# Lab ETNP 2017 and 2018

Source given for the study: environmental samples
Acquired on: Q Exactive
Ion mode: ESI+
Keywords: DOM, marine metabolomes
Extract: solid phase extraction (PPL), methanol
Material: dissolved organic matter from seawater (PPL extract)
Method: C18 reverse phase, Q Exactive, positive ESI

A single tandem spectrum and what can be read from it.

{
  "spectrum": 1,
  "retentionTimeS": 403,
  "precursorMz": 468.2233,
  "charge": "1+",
  "msms": {"114.055": 6166, "114.091": 4599, "196.134": [9999, "C11H18NO2+"], "224.129": 4221, "309.148": [3357, "C20H21O3+"], "323.197": 7592, "327.159": [3706, "C20H23O4+"], "355.155": [4282, "C21H23O5+"], "373.166": [3933, "C21H25O6+ (C2H9NO3 lost)"], "387.178": 3833, "415.171": 5615, "419.172": 3554, "433.188": [8715, "C23H29O8+ (H2O + NH3 lost)"], "451.200": 5610}
}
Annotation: Ion formula C23H34NO9+; adduct and structure open. Confidence 0.98.
